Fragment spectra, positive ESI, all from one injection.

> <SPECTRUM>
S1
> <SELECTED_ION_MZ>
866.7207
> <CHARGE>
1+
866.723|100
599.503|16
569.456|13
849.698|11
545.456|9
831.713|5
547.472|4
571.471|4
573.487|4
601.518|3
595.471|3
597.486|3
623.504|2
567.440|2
Ion formula C55H96NO6+; adduct and structure open. Class: Glycerolipids. tR 9.6 min.
Peaks:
866.723 = C55H96NO6+ (precursor)
849.698 = C55H93O6+ (loss of NH3)
831.713 = C55H93NO4+•
623.504 = C41H67O4+
601.518 = C39H69O4+
599.503 = C39H67O4+
597.486 = C39H65O4+
595.471 = C39H63O4+
573.487 = C37H65O4+
571.471 = C37H63O4+
569.456 = C37H61O4+
567.440 = C37H59O4+
547.472 = C35H63O4+
545.456 = C35H61O4+

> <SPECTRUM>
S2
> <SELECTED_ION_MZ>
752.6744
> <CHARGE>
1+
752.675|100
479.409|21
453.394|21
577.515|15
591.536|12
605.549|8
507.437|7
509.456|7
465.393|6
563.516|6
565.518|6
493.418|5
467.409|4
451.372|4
[M+NH4]+ of TG 43:1, C46H86O6 (rule-based lipid annotation). tR 9.7 min.
Peaks:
752.675 = C46H90NO6+ (precursor)
605.549 = C39H73O4+
591.536 = C38H71O4+
565.518 = C36H69O4+
509.456 = C32H61O4+
479.409 = C30H55O4+
467.409 = C29H55O4+
465.393 = C29H53O4+
453.394 = C28H53O4+

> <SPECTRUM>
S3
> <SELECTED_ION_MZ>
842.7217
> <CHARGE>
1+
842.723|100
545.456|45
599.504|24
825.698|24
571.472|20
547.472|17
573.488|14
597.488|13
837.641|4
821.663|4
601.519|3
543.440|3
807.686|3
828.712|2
Lipid: TG 50:5 (C53H92O6, [M+NH4]+). tR 9.7 min.
Peaks:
842.723 = C53H96NO6+ (precursor)
828.712 = C52H94NO6+ (loss of CH2)
825.698 = C53H93O6+ (loss of NH3)
807.686 = C53H91O5+ (loss of H2O + NH3)
601.519 = C39H69O4+
599.504 = C39H67O4+
597.488 = C39H65O4+
573.488 = C37H65O4+
571.472 = C37H63O4+
547.472 = C35H63O4+
545.456 = C35H61O4+
543.440 = C35H59O4+

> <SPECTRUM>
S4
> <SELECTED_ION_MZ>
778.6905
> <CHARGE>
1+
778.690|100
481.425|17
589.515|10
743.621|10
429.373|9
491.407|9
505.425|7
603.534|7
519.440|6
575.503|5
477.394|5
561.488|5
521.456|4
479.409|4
Lipid: TG 45:2 (C48H88O6, [M+NH4]+). tR 9.7 min.
Peaks:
778.690 = C48H92NO6+ (precursor)
603.534 = C39H71O4+
575.503 = C37H67O4+
561.488 = C36H65O4+
521.456 = C33H61O4+
519.440 = C33H59O4+
505.425 = C32H57O4+
481.425 = C30H57O4+
479.409 = C30H55O4+
477.394 = C30H53O4+

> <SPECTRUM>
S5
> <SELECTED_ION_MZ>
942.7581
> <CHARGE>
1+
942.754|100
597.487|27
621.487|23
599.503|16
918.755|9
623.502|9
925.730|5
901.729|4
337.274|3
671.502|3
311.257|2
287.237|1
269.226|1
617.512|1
Ion formula C61H100NO6+; adduct and structure open. Class: Glycerolipids. tR 9.8 min.
Peaks:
942.754 = C61H100NO6+ (precursor)
925.730 = C61H97O6+ (loss of NH3)
901.729 = C59H97O6+ (loss of C2H3N)
671.502 = C45H67O4+
623.502 = C41H67O4+
621.487 = C41H65O4+
617.512 = C39H69O5+
599.503 = C39H67O4+
597.487 = C39H65O4+
337.274 = C21H37O3+
311.257 = C19H35O3+
287.237 = C20H31O+
269.226 = C20H29+

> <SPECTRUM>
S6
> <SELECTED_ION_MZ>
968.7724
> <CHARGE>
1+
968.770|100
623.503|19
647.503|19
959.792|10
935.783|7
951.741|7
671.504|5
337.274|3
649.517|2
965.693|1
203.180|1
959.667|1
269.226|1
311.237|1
triacylglycerol; TG 60:12; C63H98O6; [M+NH4]+. Only the total of carbons and double bonds is known. tR 9.8 min.
Peaks:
968.770 = C63H102NO6+ (precursor)
951.741 = C63H99O6+ (loss of NH3)
671.504 = C45H67O4+
649.517 = C43H69O4+
647.503 = C43H67O4+
623.503 = C41H67O4+
337.274 = C21H37O3+
311.237 = C22H31O+
269.226 = C20H29+
203.180 = C15H23+

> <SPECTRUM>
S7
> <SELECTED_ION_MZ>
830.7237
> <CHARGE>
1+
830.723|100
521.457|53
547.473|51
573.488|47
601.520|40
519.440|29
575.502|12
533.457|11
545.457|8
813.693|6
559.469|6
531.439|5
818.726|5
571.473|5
[M+NH4]+ of TG 49:4, C52H92O6 (rule-based lipid annotation). tR 9.8 min.
Peaks:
830.723 = C52H96NO6+ (precursor)
601.520 = C39H69O4+
575.502 = C37H67O4+
573.488 = C37H65O4+
571.473 = C37H63O4+
547.473 = C35H63O4+
545.457 = C35H61O4+
533.457 = C34H61O4+
531.439 = C34H59O4+
521.457 = C33H61O4+
519.440 = C33H59O4+

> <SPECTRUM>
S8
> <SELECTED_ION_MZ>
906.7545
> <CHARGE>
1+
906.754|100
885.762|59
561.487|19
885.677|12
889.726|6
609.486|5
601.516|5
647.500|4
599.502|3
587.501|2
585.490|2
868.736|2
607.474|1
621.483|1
Level 3: TG 55:8 | C58H96O6 | [M+NH4]+. tR 9.9 min.
Peaks:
906.754 = C58H100NO6+ (precursor)
889.726 = C58H97O6+ (loss of NH3)
609.486 = C40H65O4+
599.502 = C39H67O4+
561.487 = C36H65O4+

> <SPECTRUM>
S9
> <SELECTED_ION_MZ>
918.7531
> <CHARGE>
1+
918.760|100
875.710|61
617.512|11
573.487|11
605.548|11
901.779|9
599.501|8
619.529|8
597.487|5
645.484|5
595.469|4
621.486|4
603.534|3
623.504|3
C59H100NO6+; most likely C59H96O6 as [M+NH4]+. No structure assigned. Class: Glycerolipids. tR 9.9 min.
Peaks:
918.760 = C59H100NO6+ (precursor)
875.710 = C57H95O6+ (loss of C2H5N)
623.504 = C41H67O4+
621.486 = C41H65O4+
619.529 = C39H71O5+
617.512 = C39H69O5+
605.548 = C39H73O4+
603.534 = C39H71O4+
599.501 = C39H67O4+
597.487 = C39H65O4+
573.487 = C37H65O4+

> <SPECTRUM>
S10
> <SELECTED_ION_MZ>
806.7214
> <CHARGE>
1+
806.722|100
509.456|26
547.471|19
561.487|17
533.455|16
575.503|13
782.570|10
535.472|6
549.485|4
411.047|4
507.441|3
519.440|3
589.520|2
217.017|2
Level 3: TG 47:2 | C50H92O6 | [M+NH4]+. tR 10.0 min.
Peaks:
806.722 = C50H96NO6+ (precursor)
589.520 = C38H69O4+
575.503 = C37H67O4+
561.487 = C36H65O4+
547.471 = C35H63O4+
535.472 = C34H63O4+
533.455 = C34H61O4+
519.440 = C33H59O4+
509.456 = C32H61O4+
507.441 = C32H59O4+

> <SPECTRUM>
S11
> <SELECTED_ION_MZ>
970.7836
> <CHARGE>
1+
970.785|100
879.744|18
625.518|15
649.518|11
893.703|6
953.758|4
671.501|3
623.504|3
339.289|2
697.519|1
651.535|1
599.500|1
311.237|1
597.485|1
Lipid: TG 60:11 (C63H100O6, [M+NH4]+). tR 10.1 min.
Peaks:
970.785 = C63H104NO6+ (precursor)
953.758 = C63H101O6+ (loss of NH3)
893.703 = C60H93O5+ (loss of C3H11NO)
879.744 = C57H99O6+ (loss of C6H5N)
697.519 = C47H69O4+
671.501 = C45H67O4+
651.535 = C43H71O4+
649.518 = C43H69O4+
625.518 = C41H69O4+
623.504 = C41H67O4+
339.289 = C21H39O3+
311.237 = C22H31O+

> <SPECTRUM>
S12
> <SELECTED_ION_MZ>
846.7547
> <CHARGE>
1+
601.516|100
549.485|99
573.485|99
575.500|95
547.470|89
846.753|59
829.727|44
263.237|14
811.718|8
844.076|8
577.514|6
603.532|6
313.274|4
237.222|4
triacylglycerol; TG 50:3; C53H96O6; [M+NH4]+. Sum composition; the individual chains are not resolved. tR 10.1 min.
Peaks:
846.753 = C53H100NO6+ (precursor)
829.727 = C53H97O6+ (loss of NH3)
811.718 = C53H95O5+ (loss of H2O + NH3)
313.274 = C19H37O3+
263.237 = C18H31O+
237.222 = C16H29O+

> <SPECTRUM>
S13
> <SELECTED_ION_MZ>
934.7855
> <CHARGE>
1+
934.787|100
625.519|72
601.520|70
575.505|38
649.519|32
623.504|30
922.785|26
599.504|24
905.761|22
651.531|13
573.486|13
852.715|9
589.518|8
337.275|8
Ion formula C60H104NO6+; adduct and structure open. Class: Glycerolipids. tR 10.1 min.
Peaks:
934.787 = C60H104NO6+ (precursor)
905.761 = C59H101O6+ (loss of CH3N)
649.519 = C43H69O4+
625.519 = C41H69O4+
623.504 = C41H67O4+
601.520 = C39H69O4+
599.504 = C39H67O4+
589.518 = C38H69O4+
575.505 = C37H67O4+
573.486 = C37H65O4+
337.275 = C21H37O3+

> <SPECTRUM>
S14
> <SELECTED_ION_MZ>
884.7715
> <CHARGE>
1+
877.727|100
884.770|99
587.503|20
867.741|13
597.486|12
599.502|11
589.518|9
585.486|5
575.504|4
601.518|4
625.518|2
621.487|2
Lipid: TG 53:5 (C56H98O6, [M+NH4]+). Only the total of carbons and double bonds is known. tR 10.1 min.
Peaks:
884.770 = C56H102NO6+ (precursor)
867.741 = C56H99O6+ (loss of NH3)
601.518 = C39H69O4+
599.502 = C39H67O4+
597.486 = C39H65O4+
589.518 = C38H69O4+
587.503 = C38H67O4+
585.486 = C38H65O4+
575.504 = C37H67O4+

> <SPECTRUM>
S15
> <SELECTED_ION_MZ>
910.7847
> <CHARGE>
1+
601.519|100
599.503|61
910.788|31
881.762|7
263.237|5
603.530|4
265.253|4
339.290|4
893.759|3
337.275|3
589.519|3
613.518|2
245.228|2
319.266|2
Level 3: TG 55:6 | C58H100O6 | [M+NH4]+. tR 10.2 min.
Peaks:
910.788 = C58H104NO6+ (precursor)
881.762 = C57H101O6+ (loss of CH3N)
601.519 = C39H69O4+
599.503 = C39H67O4+
263.237 = C18H31O+

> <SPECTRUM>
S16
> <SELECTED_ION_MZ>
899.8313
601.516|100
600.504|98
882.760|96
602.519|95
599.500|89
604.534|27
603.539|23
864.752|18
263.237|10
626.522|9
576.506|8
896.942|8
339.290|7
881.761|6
Not annotated. tR 10.2 min.

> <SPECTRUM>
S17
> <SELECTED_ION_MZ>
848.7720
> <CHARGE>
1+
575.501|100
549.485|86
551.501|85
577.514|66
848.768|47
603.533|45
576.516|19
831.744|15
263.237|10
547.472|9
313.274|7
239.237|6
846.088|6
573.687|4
Lipid: TG 50:2 (C53H98O6, [M+NH4]+). tR 10.3 min.
Peaks:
848.768 = C53H102NO6+ (precursor)
831.744 = C53H99O6+ (loss of NH3)
603.533 = C39H71O4+
575.501 = C37H67O4+
547.472 = C35H63O4+
313.274 = C19H37O3+
263.237 = C18H31O+
239.237 = C16H31O+

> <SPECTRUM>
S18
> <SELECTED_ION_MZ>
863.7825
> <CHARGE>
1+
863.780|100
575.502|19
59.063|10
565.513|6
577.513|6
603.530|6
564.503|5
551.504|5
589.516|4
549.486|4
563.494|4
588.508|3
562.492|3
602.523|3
Ion formula C53H103N2O6+; adduct and structure open. Another ion of the same compound would help confirm this. tR 10.3 min.
Peaks:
863.780 = C53H103N2O6+ (precursor)
603.530 = C34H71N2O6+
589.516 = C33H69N2O6+
577.513 = C32H69N2O6+
563.494 = C35H65NO4+•
551.504 = C35H67O4+

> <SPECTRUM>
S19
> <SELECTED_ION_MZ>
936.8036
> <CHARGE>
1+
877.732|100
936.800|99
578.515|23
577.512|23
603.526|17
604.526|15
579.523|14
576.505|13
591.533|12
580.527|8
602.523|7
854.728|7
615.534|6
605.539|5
Ion formula C60H106NO6+; adduct and structure open. Class: Glycerolipids. tR 10.3 min.
Peaks:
936.800 = C60H106NO6+ (precursor)
877.732 = C57H97O6+ (loss of C3H9N)
854.728 = C54H96NO6+ (loss of C6H10)
615.534 = C40H71O4+
591.533 = C38H71O4+
578.515 = C36H68NO4+

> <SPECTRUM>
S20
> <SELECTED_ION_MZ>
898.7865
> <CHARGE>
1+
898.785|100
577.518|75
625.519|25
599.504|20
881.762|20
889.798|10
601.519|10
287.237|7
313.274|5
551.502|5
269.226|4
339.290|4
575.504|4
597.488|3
triacylglycerol; TG 54:5; C57H100O6; [M+NH4]+. tR 10.3 min.
Peaks:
898.785 = C57H104NO6+ (precursor)
881.762 = C57H101O6+ (loss of NH3)
625.519 = C41H69O4+
601.519 = C39H69O4+
599.504 = C39H67O4+
597.488 = C39H65O4+
577.518 = C37H69O4+
575.504 = C37H67O4+
551.502 = C35H67O4+
339.290 = C21H39O3+
313.274 = C19H37O3+
287.237 = C20H31O+
269.226 = C20H29+

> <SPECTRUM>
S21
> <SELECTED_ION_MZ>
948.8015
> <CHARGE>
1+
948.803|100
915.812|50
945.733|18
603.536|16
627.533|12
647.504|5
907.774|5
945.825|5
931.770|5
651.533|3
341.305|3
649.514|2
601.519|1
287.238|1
Lipid: TG 58:8 (C61H102O6, [M+NH4]+). tR 10.3 min.
Peaks:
948.803 = C61H106NO6+ (precursor)
907.774 = C59H103O6+ (loss of C2H3N)
651.533 = C43H71O4+
647.504 = C43H67O4+
627.533 = C41H71O4+
603.536 = C39H71O4+
341.305 = C21H41O3+

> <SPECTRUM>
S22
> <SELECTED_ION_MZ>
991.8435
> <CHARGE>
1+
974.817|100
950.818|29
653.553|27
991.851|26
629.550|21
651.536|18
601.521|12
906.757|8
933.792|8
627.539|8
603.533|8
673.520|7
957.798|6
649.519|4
Ion formula C63H111N2O6+; adduct and structure open. Another ion of the same compound would help confirm this. tR 10.4 min.
Peaks:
991.851 = C63H111N2O6+ (precursor)
974.817 = C63H108NO6+ (loss of NH3)
957.798 = C62H105N2O5+ (loss of CH6O)
950.818 = C61H108NO6+ (loss of C2H3N)
933.792 = C61H105O6+ (loss of C2H6N2)
906.757 = C58H100NO6+ (loss of C5H11N)
653.553 = C43H73O4+
651.536 = C43H71O4+
601.521 = C39H69O4+

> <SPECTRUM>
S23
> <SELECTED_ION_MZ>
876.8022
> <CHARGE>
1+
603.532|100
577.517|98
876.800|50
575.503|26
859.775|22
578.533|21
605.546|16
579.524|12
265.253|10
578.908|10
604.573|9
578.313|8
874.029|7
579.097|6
[M+NH4]+ of TG 52:2, C55H102O6 (rule-based lipid annotation). Only the total of carbons and double bonds is known. tR 10.5 min.
Peaks:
876.800 = C55H106NO6+ (precursor)
859.775 = C55H103O6+ (loss of NH3)
603.532 = C39H71O4+
577.517 = C37H69O4+
575.503 = C37H67O4+
265.253 = C18H33O+

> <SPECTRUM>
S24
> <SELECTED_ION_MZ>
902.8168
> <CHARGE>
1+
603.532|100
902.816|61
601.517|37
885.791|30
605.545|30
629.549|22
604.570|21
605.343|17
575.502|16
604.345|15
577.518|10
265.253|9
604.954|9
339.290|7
Ion formula C57H108NO6+; adduct and structure open. Class: Glycerolipids. tR 10.5 min.
Peaks:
902.816 = C57H108NO6+ (precursor)
885.791 = C57H105O6+ (loss of NH3)
629.549 = C41H73O4+
604.570 = C39H74NO3+
603.532 = C39H71O4+
601.517 = C39H69O4+
577.518 = C37H69O4+
575.502 = C37H67O4+
339.290 = C21H39O3+
265.253 = C18H33O+

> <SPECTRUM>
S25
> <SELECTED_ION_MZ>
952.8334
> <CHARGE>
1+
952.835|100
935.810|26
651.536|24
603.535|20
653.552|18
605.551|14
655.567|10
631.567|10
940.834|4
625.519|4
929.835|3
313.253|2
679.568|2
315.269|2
[M+NH4]+ of TG 58:6, C61H106O6 (rule-based lipid annotation). tR 10.6 min.
Peaks:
952.835 = C61H110NO6+ (precursor)
935.810 = C61H107O6+ (loss of NH3)
679.568 = C45H75O4+
655.567 = C43H75O4+
653.552 = C43H73O4+
651.536 = C43H71O4+
631.567 = C41H75O4+
625.519 = C41H69O4+
605.551 = C39H73O4+
603.535 = C39H71O4+
315.269 = C22H35O+
313.253 = C22H33O+

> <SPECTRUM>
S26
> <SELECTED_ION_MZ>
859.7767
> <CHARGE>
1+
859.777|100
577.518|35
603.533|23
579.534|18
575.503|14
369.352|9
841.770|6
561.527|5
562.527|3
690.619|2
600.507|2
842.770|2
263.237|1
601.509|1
C55H103O6+; most likely C55H102O6 as [M+H]+. No structure assigned. Class: Glycerolipids. tR 10.6 min.
Peaks:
859.777 = C55H103O6+ (precursor)
603.533 = C39H71O4+
579.534 = C37H71O4+
577.518 = C37H69O4+
575.503 = C37H67O4+
561.527 = C37H69O3+
369.352 = C27H45+
263.237 = C18H31O+

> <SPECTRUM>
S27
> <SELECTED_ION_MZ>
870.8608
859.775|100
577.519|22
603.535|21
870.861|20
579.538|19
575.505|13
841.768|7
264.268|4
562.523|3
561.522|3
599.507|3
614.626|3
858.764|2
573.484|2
No annotation. tR 10.6 min.

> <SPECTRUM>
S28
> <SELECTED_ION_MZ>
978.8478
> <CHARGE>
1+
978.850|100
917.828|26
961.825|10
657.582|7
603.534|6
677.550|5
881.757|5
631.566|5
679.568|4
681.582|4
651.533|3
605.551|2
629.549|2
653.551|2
[M+NH4]+ of TG 60:7, C63H108O6 (rule-based lipid annotation). tR 10.6 min.
Peaks:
978.850 = C63H112NO6+ (precursor)
961.825 = C63H109O6+ (loss of NH3)
917.828 = C62H109O4+ (loss of CH3NO2)
881.757 = C57H101O6+ (loss of C6H11N)
681.582 = C45H77O4+
679.568 = C45H75O4+
677.550 = C45H73O4+
657.582 = C43H77O4+
653.551 = C43H73O4+
651.533 = C43H71O4+
631.566 = C41H75O4+
629.549 = C41H73O4+
605.551 = C39H73O4+
603.534 = C39H71O4+

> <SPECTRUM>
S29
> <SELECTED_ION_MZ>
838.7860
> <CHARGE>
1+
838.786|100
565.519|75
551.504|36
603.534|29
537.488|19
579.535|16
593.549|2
Level 3: TG 49:0 | C52H100O6 | [M+NH4]+. tR 10.6 min.
Peaks:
838.786 = C52H104NO6+ (precursor)
579.535 = C37H71O4+
565.519 = C36H69O4+
551.504 = C35H67O4+
537.488 = C34H65O4+

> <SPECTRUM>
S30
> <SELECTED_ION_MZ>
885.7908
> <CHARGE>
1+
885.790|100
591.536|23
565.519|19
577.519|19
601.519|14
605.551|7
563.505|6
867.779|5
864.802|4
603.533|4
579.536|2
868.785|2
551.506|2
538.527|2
C57H105O6+; most likely C57H104O6 as [M+H]+. No structure assigned. Class: Glycerolipids. tR 10.6 min.
Peaks:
885.790 = C57H105O6+ (precursor)
867.779 = C57H103O5+ (loss of H2O)
605.551 = C39H73O4+
603.533 = C39H71O4+
601.519 = C39H69O4+
591.536 = C38H71O4+
579.536 = C37H71O4+
577.519 = C37H69O4+
565.519 = C36H69O4+
563.505 = C36H67O4+
551.506 = C35H67O4+

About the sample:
Species: Rattus norvegicus
Preparation in this study: Lipid extraction from supraspinatus muscle.
Study design: Rats received bilateral rotator cuff tears of the supraspinatus muscle. Muscle lipidomes were profiled at 0, 10, 30 and 60 days after surgery to follow changes over time.
Material: supraspinatus muscle
Time: 30 days after surgery
Setting: right shoulder
Health: rotator cuff tear
Study: Metabolomics Workbench ST000666 - GNPS - Rat Rotator Cuff Lipidomics
Tags: Metabolomics Workbench, ST000666, MS analysis
